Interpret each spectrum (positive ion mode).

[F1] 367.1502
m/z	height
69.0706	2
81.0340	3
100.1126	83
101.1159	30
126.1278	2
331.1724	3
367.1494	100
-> No annotation. RT = 2.0 min

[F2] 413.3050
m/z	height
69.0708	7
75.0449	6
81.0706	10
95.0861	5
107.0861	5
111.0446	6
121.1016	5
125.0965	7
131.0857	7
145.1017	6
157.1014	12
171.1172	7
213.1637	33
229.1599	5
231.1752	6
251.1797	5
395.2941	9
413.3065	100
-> Ion formula C27H41O3+; adduct and structure open. (p = 1.00). RT = 2.0 min

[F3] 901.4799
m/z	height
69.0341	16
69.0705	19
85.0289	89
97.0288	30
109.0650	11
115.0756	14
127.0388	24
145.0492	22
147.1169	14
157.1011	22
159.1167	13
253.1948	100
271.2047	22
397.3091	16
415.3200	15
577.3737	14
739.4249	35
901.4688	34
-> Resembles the [M+H-H2O]+ spectrum of Protodeltonin (CC(CCC1(O)OC2CC3C4CC=C5CC(OC6OC(CO)C(OC7OC(CO)C(O)C(O)C7O)C(O)C6OC6OC(C)C(O)C(O)C6O)CCC5(C)C4CCC3(C)C2C1C)COC1OC(CO)C(O)C(O)C1O, m/z 1047.5371); the precursor differs by -C6H10O4. Ion formula C45H73O18+. Treat the relationship as a lead only. RT = 2.0 min

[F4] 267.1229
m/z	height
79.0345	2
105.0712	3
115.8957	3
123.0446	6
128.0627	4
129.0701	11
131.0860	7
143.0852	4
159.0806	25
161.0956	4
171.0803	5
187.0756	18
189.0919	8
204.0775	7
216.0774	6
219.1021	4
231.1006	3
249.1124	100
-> C14H19O5+; most likely C14H18O5 as [M+H]+. No structure assigned. (p = 0.97). RT = 1.6 min

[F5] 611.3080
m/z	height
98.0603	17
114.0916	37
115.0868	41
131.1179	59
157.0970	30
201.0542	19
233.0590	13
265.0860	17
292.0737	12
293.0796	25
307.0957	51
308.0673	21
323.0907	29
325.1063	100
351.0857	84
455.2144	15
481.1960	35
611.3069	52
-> C32H43N4O8+; most likely C32H42N4O8 as [M+H]+. No structure assigned. (p = 0.93). RT = 1.8 min.
Structure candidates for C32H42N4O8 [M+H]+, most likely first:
- COc1cc(C2Oc3c(OC)cc(C=CC(=O)NCCCCNC(C)=O)cc3C2C(=O)NCCCCNC(C)=O)ccc1O (in silico) (0.22)
- other (0.78)

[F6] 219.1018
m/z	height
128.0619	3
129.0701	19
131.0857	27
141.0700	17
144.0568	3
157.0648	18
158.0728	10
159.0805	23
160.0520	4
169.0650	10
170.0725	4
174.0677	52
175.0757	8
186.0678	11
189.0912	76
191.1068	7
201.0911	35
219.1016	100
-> Ion formula C13H15O3+; adduct and structure open. (p = 1.00). RT = 1.6 min

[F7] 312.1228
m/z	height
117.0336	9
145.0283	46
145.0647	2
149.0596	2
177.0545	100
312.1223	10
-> Ion formula C18H18NO4+; adduct and structure open. (p = 1.00). RT = 1.5 min

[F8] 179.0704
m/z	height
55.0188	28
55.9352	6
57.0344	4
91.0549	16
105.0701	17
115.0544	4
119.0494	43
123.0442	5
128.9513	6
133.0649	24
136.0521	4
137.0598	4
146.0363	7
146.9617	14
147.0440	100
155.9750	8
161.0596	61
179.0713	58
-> Level 2: Coniferyl aldehyde | C10H10O3 | [M+H]+ | COc1cc(C=CC=O)ccc1O. Class: Benzenoids > Phenols. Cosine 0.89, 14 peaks. RT = 1.6 min

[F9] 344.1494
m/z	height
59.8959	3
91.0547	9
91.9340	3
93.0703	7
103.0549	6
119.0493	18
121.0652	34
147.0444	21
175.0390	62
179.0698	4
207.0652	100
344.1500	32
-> N-trans-Sinapoyltyramine, C19H21NO5, [M+H]+, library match (level 2). SMILES COc1cc(C=CC(=O)NCCc2ccc(O)cc2)cc(OC)c1O. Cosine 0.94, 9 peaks. RT = 2.0 min

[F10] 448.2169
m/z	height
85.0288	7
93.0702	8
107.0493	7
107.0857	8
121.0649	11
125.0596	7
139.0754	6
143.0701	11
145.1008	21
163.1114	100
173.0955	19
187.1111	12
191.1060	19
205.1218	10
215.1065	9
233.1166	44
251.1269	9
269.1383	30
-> C20H34NO10+; most likely C20H30O10 as [M+NH4]+. No structure assigned. (p = 0.97). RT = 1.7 min.
Structure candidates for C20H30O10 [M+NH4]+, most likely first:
- CC(C=CC(=O)O)=CC=CCC(OC1OC(CO)C(O)C(O)C1O)C(C)CC(=O)O (0.41)
- other (0.59)

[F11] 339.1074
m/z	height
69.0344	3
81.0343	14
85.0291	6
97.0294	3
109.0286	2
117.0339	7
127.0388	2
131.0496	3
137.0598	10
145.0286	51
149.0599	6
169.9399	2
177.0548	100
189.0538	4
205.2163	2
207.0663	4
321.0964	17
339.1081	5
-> Ion formula C16H19O8+; adduct and structure open. Class: Cinnamic acids and derivatives. (p = 1.00). RT = 1.7 min

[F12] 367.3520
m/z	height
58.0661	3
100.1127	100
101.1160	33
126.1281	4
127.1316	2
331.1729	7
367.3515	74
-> Unknown. RT = 1.7 min

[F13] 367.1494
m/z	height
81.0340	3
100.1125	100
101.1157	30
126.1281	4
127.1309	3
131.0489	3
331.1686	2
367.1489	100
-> No confident match or formula. RT = 1.9 min

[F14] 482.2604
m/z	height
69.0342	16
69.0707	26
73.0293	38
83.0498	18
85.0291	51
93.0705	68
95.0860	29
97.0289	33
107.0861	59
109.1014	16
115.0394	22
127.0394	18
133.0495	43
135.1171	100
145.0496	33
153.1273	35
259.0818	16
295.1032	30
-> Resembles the [M+NH4]+ spectrum of [(1S,5R)-6,6-Dimethylbicyclo[3.1.1]hept-2-en-2-yl]methyl 6-O-alpha-L-arabinopyranosyl-beta-D-glucopyranoside (CC1(C)C2CC=C(COC3OC(COC4OCC(O)C(O)C4O)C(O)C(O)C3O)C1C2, m/z 464.2490); the precursor differs by +H2O. That gives C21H40NO11+. The link is tentative. RT = 1.8 min

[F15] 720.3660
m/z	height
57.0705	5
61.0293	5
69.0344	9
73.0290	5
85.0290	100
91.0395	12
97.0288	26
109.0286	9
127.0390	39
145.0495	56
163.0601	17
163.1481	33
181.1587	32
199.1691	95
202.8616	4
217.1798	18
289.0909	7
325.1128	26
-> C30H58NO18+; most likely C30H54O18 as [M+NH4]+. No structure assigned. (p = 0.95). RT = 1.9 min

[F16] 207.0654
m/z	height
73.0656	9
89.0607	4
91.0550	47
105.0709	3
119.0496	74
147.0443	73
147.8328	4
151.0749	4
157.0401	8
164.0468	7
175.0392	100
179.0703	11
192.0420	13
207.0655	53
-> Ion formula C11H11O4+; adduct and structure open. Class: Cinnamic acids and derivatives. (p = 1.00). RT = 1.9 min

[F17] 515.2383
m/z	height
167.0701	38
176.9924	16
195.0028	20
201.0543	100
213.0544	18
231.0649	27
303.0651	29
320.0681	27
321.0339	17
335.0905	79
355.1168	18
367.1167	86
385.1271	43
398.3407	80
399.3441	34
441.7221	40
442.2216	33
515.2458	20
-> No annotation. RT = 1.9 min

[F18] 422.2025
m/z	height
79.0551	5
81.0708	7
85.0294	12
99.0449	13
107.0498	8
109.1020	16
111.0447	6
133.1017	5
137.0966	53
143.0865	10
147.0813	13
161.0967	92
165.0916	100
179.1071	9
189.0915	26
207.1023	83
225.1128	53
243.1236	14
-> Level 3: related to the [M+NH4]+ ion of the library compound, CC1=C(COC2OC(CO)C(O)C(O)C2O)C(C(CO)C(=O)O)CC1, with +C2H2O (+42.0106 Da). That gives C18H28O10 ([M+NH4]+). Treat the relationship as a lead only. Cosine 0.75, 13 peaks. RT = 1.4 min

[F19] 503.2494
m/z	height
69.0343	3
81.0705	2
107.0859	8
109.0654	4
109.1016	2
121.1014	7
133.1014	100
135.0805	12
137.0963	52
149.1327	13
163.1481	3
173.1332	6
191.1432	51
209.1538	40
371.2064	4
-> C24H39O11+; most likely C24H38O11 as [M+H]+. No structure assigned. Class: Fatty Acyls. (p = 0.99). RT = 1.6 min.
Structure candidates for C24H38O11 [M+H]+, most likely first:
- Eriojaposide A, CC1=CC(=O)CC(C)(C)C1C=CC(C)OC1OC(COC2OCC(O)C(O)C2O)C(O)C(O)C1O (0.27)
- CC1=CC(=O)CC(C)(C)C1C=CC(C)OC1OC(COC2OC(CO)C(O)C2O)C(O)C(O)C1O (0.10)
- 3-Oxo-alpha-ionol 9-[apiosyl-(1->6)-glucoside], CC1=CC(=O)CC(C)(C)C1C=CC(C)OC1OC(COC2OCC(O)(CO)C2O)C(O)C(O)C1O (0.08)
- other (0.55)

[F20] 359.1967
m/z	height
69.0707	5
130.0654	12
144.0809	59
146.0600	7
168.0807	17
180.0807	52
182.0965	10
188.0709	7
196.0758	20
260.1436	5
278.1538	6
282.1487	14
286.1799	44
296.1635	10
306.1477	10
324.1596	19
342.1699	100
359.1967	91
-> Ion formula C20H27N2O4+; adduct and structure open. (p = 0.98). RT = 1.9 min

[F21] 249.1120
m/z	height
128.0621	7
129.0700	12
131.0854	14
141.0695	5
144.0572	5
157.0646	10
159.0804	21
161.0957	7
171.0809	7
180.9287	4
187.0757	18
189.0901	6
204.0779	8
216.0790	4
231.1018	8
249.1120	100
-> Ion formula C14H17O4+; adduct and structure open. (p = 1.00). RT = 1.9 min

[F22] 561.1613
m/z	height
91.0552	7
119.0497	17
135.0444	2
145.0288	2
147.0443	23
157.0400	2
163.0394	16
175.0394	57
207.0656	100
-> Ion formula C27H29O13+; adduct and structure open. Class: Organooxygen compounds. (p = 1.00). RT = 1.9 min

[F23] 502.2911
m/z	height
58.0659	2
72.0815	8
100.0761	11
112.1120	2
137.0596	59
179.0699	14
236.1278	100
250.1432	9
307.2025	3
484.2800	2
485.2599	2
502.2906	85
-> Ion formula C27H40N3O6+; adduct and structure open. Class: Phenols. (p = 1.00). RT = 1.4 min

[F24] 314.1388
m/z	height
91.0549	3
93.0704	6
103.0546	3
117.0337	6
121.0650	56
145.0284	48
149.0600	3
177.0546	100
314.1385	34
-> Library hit: feruloyltyramine; C18H19NO4; [M+H]+; C(=O)(C=Cc1ccc(O)c(OC)c1)NCCc1ccc(O)cc1. Belongs to Phenols. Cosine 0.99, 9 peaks. RT = 2.0 min

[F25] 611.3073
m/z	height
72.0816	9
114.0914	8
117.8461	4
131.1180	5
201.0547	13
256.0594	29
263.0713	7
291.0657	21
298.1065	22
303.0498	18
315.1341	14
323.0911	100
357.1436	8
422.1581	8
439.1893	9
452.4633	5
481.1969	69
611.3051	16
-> C32H43N4O8+; most likely C32H42N4O8 as [M+H]+. No structure assigned. (p = 0.91). RT = 1.4 min.
Structure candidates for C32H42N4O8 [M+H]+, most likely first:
- COc1cc(C2c3cc(O)c(OC)cc3C=C(C(=O)NCCCCNC(C)=O)C2C(=O)NCCCCNC(C)=O)ccc1O (in silico) (0.22)
- other (0.78)

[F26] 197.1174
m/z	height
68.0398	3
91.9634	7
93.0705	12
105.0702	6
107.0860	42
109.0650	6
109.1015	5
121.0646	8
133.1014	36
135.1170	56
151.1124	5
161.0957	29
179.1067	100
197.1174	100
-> Loliolide, C11H16O3, [M+H]+, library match (level 2). SMILES CC1(C)CC(O)CC2(C)OC(=O)C=C12. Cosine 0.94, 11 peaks. RT = 1.6 min

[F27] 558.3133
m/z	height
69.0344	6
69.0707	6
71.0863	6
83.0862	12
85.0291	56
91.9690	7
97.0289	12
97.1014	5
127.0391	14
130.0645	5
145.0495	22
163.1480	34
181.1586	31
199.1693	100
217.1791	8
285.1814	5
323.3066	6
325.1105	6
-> C24H48NO13+; most likely C24H44O13 as [M+NH4]+. No structure assigned. (p = 0.97). RT = 2.0 min

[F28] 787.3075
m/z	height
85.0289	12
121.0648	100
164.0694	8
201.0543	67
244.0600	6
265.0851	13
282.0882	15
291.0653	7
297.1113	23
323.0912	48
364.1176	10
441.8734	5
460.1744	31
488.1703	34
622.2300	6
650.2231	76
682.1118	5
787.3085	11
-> C42H47N2O13+; most likely C42H46N2O13 as [M+H]+. No structure assigned. Class: Lignan glycosides. (p = 0.94). RT = 1.9 min

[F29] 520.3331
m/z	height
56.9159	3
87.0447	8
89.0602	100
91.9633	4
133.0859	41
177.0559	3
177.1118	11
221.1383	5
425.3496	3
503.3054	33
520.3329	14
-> C22H46O12, [M+NH4]+: undecaethylene glycol or an isomer (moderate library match). OCCOCCOCCOCCOCCOCCOCCOCCOCCOCCOCCO. (Organic oxygen compounds / Organooxygen compounds). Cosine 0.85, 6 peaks. RT = 1.4 min

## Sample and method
Organism: Solanum tuberosum
Acquired on: Orbitrap
Material: tuber skin (periderm)
Extract: methanol with 1% acetic acid
